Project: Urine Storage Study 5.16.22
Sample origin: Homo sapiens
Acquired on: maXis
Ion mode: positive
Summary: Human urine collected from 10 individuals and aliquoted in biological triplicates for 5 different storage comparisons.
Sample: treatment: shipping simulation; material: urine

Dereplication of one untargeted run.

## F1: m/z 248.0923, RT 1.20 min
146.0600 = 100 = C9H8NO+ / 118.0651 = 37 = C8H8N+ / 144.0802 = 34 = C10H10N+ / 188.0704 = 31 = C11H10NO2+ loss of C2H4O2 / 85.0281 = 18 = C4H5O2+ / 143.0750 = 13 / 91.0546 = 13 = C7H7+ / 170.0575 = 9 / 147.0623 = 8 / 142.0654 = 8 = C10H8N+ / 119.0683 = 7 / 189.0734 = 7 / 109.0641 = 6 = C7H9O+ / 84.0451 = 5 = C4H6NO+ / 105.0330 = 4 = C7H5O+ / 162.0558 = 4 / 117.0702 = 4 / 136.0767 = 3 / 119.0175 = 3 / 122.0249 = 3 / 160.0764 = 3 / 84.0774 = 3.
What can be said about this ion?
Likely formula C13H13NO4 ([M+H]+, ion C13H14NO4+). Estimated probability 0.81.

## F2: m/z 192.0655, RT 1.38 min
146.0604 = 100 = C9H8NO+ loss of CH2O2 / 162.0550 = 19 = C9H8NO2+ loss of CH2O / 147.0624 = 12 / 119.0498 = 12 = C8H7O+ loss of C2H3NO2 / 118.0640 = 11 / 116.0490 = 9 = C8H6N+ loss of C2H4O3 / 91.0539 = 8 = C7H7+ / 144.0444 = 5 = C9H6NO+ loss of CH4O2 / 89.0387 = 5 = C7H5+ / 117.0585 = 5 / 120.0810 = 5 = C8H10N+ loss of C2O3 / 129.0509 = 3 / 133.0529 = 3 / 103.0546 = 3 / 130.0645 = 2 / 163.0595 = 2.
What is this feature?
Likely formula C10H9NO3 ([M+H]+, ion C10H10NO3+). Estimated probability 0.99.

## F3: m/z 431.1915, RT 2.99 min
237.1486 = 100 = C14H21O3+ / 219.1384 = 21 = C14H19O2+ / 181.0853 = 11 = C10H13O3+ / 238.1523 = 11 / 163.0757 = 9 = C10H11O2+ / 191.1422 = 8 = C13H19O+ / 257.0815 = 8 / 177.0896 = 8 / 177.0547 = 6 = C10H9O3+ / 177.1273 = 6 = C12H17O+ / 201.1262 = 6 / 195.0987 = 5 / 255.1584 = 5 = C14H23O4+ / 183.1175 = 5 = C14H15+ / 137.0238 = 4 = C7H5O3+ / 255.0638 = 4 / 237.0777 = 4 / 133.1011 = 4 = C10H13+ / 131.0843 = 4 / 197.0661 = 4 / 239.1506 = 4 / 159.1124 = 4.
What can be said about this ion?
Composition C20H31O10+; not identified further. Estimated probability 0.94.

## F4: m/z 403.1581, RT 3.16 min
227.1259 = 100 = C10H20NaO4+ / 228.1277 = 12 / 403.1595 = 12 = C16H28NaO10+ (precursor) / 193.1218 = 11 = C12H17O2+ / 131.0489 = 9 = C9H7O+ / 114.0666 = 9 / 149.0975 = 8 / 231.1111 = 8 / 173.0921 = 7 / 191.1081 = 7 / 145.1038 = 6 / 229.0786 = 6 / 85.0293 = 5 = C4H5O2+ / 208.1713 = 5 / 226.1746 = 5 / 133.0992 = 5 / 205.1259 = 4 / 149.1344 = 4 / 167.0704 = 4 = C9H11O3+ / 228.0217 = 4 / 105.0721 = 4 / 191.1395 = 4.
Identity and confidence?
Likely formula C16H28O10 ([M+Na]+, ion C16H28NaO10+). Another ion of the same compound would help confirm this. Estimated probability 0.91.

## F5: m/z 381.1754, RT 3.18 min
169.1230 = 100 = C10H17O2+ / 141.1278 = 89 = C9H17O+ / 133.1000 = 49 / 151.1114 = 31 = C10H15O+ / 109.1006 = 27 = C8H13+ / 123.1165 = 26 = C9H15+ / 107.0849 = 18 = C8H11+ / 141.0183 = 15 = C6H5O4+ / 93.0686 = 13 / 207.0660 = 12 = C11H11O4+ / 162.0270 = 10 / 145.0642 = 9 = C10H9O+ / 81.0704 = 9 = C6H9+ / 207.0981 = 9 / 105.0672 = 8 / 95.0492 = 8 = C6H7O+ / 121.1017 = 8 = C9H13+ / 205.0834 = 8 / 209.1255 = 8 / 203.0676 = 7 / 135.1153 = 7 / 340.1258 = 7.
Annotation?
Likely formula C16H28O10 ([M+H]+, ion C16H29O10+). Estimated probability 0.93.

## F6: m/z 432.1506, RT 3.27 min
221.0805 = 100 = C12H13O4+ / 253.1442 = 47 = C14H21O4+ / 85.0287 = 41 = C4H5O2+ / 130.0846 = 19 / 177.0918 = 19 = C11H13O2+ / 175.0766 = 16 / 144.1026 = 14 / 222.0850 = 13 / 147.0786 = 13 / 203.0697 = 12 = C12H11O3+ / 151.1123 = 11 = C10H15O+ / 256.1541 = 10 = C13H22NO4+ / 257.1387 = 9 = C13H21O5+ / 193.0860 = 9 = C11H13O3+ / 221.1520 = 8 / 139.0755 = 7 = C8H11O2+ / 123.1173 = 7 = C9H15+ / 169.1225 = 6 = C10H17O2+ / 204.0748 = 6 / 161.1335 = 6 / 159.0453 = 6 / 254.1472 = 6.
What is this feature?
Likely formula C18H22O11 ([M+NH4]+, ion C18H26NO11+). Estimated probability 0.97.

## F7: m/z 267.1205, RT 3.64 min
151.0756 = 100 = C9H11O2+ / 267.1200 = 41 = C12H20NaO5+ (precursor) / 131.0865 = 14 = C10H11+ / 123.0801 = 12 = C8H11O+ / 95.0842 = 9 / 93.0733 = 7 / 105.0717 = 7 / 170.0594 = 6 / 107.0841 = 6 / 177.1233 = 6 / 137.0582 = 5 = C6H10NaO2+ / 177.0910 = 5 = C11H13O2+ loss of CH7NaO3 / 203.1087 = 5 / 152.0791 = 5 / 163.0618 = 5 / 163.0023 = 5 / 164.0787 = 5 / 91.0546 = 4 = C7H7+ / 117.0704 = 4 = C9H9+ / 244.1145 = 4.
What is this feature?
Likely formula C12H20O5 ([M+Na]+, ion C12H20NaO5+). Another ion of the same compound would help confirm this. Estimated probability 0.90.

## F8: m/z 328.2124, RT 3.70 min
125.0961 = 100 = C8H13O+ / 85.0286 = 40 = C4H5O2+ / 328.2132 = 31 = C17H30NO5+ (precursor) / 144.1022 = 23 = C7H14NO2+ / 107.0860 = 14 = C8H11+ / 167.1075 = 14 = C10H15O2+ / 131.0846 = 13 = C10H11+ / 105.0688 = 12 / 126.0981 = 11 / 93.0693 = 10 = C7H9+ / 109.1018 = 8 = C8H13+ / 99.0801 = 8 = C6H11O+ / 83.0499 = 8 = C5H7O+ / 143.0846 = 8 = C11H11+ / 137.0606 = 8 = C8H9O2+ / 145.1000 = 7 / 133.1000 = 7 / 269.1376 = 7 = C14H21O5+ loss of C3H9N / 185.1256 = 6 / 97.0642 = 6 = C6H9O+ / 127.1100 = 5 / 147.1156 = 5.
Annotation?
Composition C17H30NO5+; not identified further. Estimated probability 0.99.

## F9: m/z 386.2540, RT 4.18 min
386.2543 = 100 = C20H36NO6+ (precursor) / 85.0283 = 76 = C4H5O2+ / 281.1750 = 53 = C16H25O4+ / 161.1330 = 41 = C12H17+ / 179.1427 = 31 = C12H19O+ / 95.0868 = 22 / 207.1387 = 18 = C13H19O2+ / 144.0999 = 14 / 189.1295 = 14 / 135.1176 = 11 = C10H15+ / 171.1164 = 11 = C13H15+ / 133.1002 = 10 = C10H13+ / 81.0694 = 9 = C6H9+ / 147.1174 = 9 = C11H15+ / 93.0707 = 8 = C7H9+ / 97.0642 = 8 = C6H9O+ / 86.0332 = 8 / 157.0486 = 6 = C7H9O4+ / 208.1400 = 6 / 162.1384 = 6 / 105.0687 = 6 / 213.1139 = 6.
Which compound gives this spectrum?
Composition C20H36NO6+; not identified further. Estimated probability 1.00.

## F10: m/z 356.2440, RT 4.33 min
356.2438 = 100 = C19H34NO5+ (precursor) / 153.1282 = 84 = C10H17O+ / 135.1171 = 64 = C10H15+ / 109.1010 = 41 = C8H13+ / 144.1013 = 35 = C7H14NO2+ / 107.0854 = 29 = C8H11+ / 85.0291 = 26 = C4H5O2+ / 79.0544 = 25 = C6H7+ / 151.1109 = 21 = C10H15O+ / 93.0709 = 19 = C7H9+ / 154.1309 = 16 / 121.0650 = 11 = C8H9O+ / 232.1175 = 11 = C10H18NO5+ / 136.1178 = 9 / 145.0497 = 9 = C6H9O4+ / 177.1280 = 9 = C12H17O+ / 110.1052 = 8 / 67.0552 = 7 = C5H7+ / 97.0644 = 6 = C6H9O+ / 95.0853 = 6 = C7H11+ / 111.0800 = 6 = C7H11O+ / 145.0995 = 6.
What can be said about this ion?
Composition C19H34NO5+; not identified further. Estimated probability 0.99.

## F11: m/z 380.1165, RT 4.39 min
215.0706 = 100 = C13H11O3+ / 169.0651 = 94 = C12H9O+ / 187.0757 = 52 = C12H11O2+ / 141.0691 = 35 = C11H9+ / 300.1598 = 32 = C18H22NO3+ loss of SO3 / 112.0757 = 30 = C6H10NO+ / 197.0602 = 21 = C13H9O2+ / 170.0673 = 17 / 173.0618 = 13 / 216.0751 = 12 / 131.0509 = 10 / 214.0628 = 8 / 86.0960 = 7 = C5H12N+ / 301.1594 = 7 / 164.1055 = 6 / 138.0908 = 6 = C8H12NO+ / 149.0581 = 6 / 147.0456 = 6 / 152.1062 = 5 = C9H14NO+ / 302.1831 = 5 / 123.0424 = 4 / 131.0862 = 4 = C10H11+.
Identity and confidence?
Likely formula C18H21NO6S ([M+H]+, ion C18H22NO6S+). Estimated probability 0.93.

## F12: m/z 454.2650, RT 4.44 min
197.1901 = 100 = C13H25O+ / 225.1837 = 51 / 189.1631 = 35 = C14H21+ / 207.1738 = 34 = C14H23O+ / 123.1168 = 20 = C9H15+ / 198.1929 = 15 / 95.0861 = 14 = C7H11+ / 141.0191 = 13 = C6H5O4+ / 121.1002 = 10 = C9H13+ / 275.1592 = 10 / 163.1467 = 10 / 133.1006 = 9 = C10H13+ / 111.0809 = 9 = C7H11O+ / 276.1619 = 9 / 179.1756 = 9 / 279.1520 = 8 / 137.0962 = 8 = C9H13O+ / 223.1712 = 7 / 243.1976 = 7 / 81.0695 = 7 = C6H9+ / 226.1864 = 7 / 181.1566 = 6.
Best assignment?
Likely formula C20H36O10 ([M+NH4]+, ion C20H40NO10+). Likely class: Fatty Acyls. Estimated probability 0.96.

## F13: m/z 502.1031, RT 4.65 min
145.0649 = 100 = C10H9O+ / 141.0184 = 71 = C6H5O4+ / 209.1177 = 61 = C12H17O3+ / 117.0693 = 48 = C9H9+ / 273.0237 = 41 = C16H11Cl2+ / 251.1286 = 35 = C14H19O4+ / 275.0199 = 23 = C10H10ClNO6+• / 238.0553 = 21 = C7H12NO8+ / 291.0339 = 19 = C16H13Cl2O+ / 146.0687 = 16 / 293.0347 = 12 = C12H15Cl2O4+ / 159.0274 = 11 / 95.0134 = 11 = C5H3O2+ / 113.0226 = 11 = C5H5O3+ / 158.9772 = 10 = C7H5Cl2+ / 274.0279 = 7 / 292.0388 = 7 / 265.0339 = 7 = C12H9O7+ / 85.0290 = 7 = C4H5O2+ / 227.0642 = 6 / 276.0260 = 6 / 131.0349 = 6.
What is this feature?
Composition C22H26Cl2NO8+; not identified further. Estimated probability 0.92.

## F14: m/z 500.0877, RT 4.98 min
247.0075 = 100 = C14H9Cl2+ / 249.0050 = 59 / 261.0236 = 54 = C15H11Cl2+ / 263.0204 = 34 / 212.0392 = 32 = C5H10NO8+ / 289.0184 = 17 = C16H11Cl2O+ / 248.0115 = 15 / 291.0158 = 13 / 307.0285 = 13 = C16H13Cl2O2+ / 226.0536 = 12 = C15H11Cl+• / 262.0274 = 10 / 309.0260 = 9 / 214.0363 = 9 / 141.0178 = 8 = C6H5O4+ / 250.0073 = 8 / 213.0424 = 4 / 251.0020 = 4 / 290.0217 = 4 / 264.0218 = 4 / 227.0579 = 3 / 115.0541 = 2 / 228.0505 = 2.
What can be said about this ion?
Composition C22H24Cl2NO8+; not identified further. Estimated probability 0.91.

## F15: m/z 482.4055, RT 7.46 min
133.0860 = 100 / 283.1759 = 70 = C12H27O7+ / 89.0592 = 57 / 177.1105 = 26 / 195.1239 = 18 / 284.1830 = 10 / 134.0915 = 9 / 239.1509 = 6 / 178.1172 = 5.
What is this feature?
Likely formula C25H52O7 ([M+NH4]+, ion C25H56NO7+). Estimated probability 0.91.
Ranked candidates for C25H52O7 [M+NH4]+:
  CCCCCCCCCCCCCOCCOCCOCCOCCOCCOCCO, p=28%
  CCCCCCCCCCCC(C)OCCOCCOCCOCCOCCOCCO (in silico), p=6%
  other, p=66%
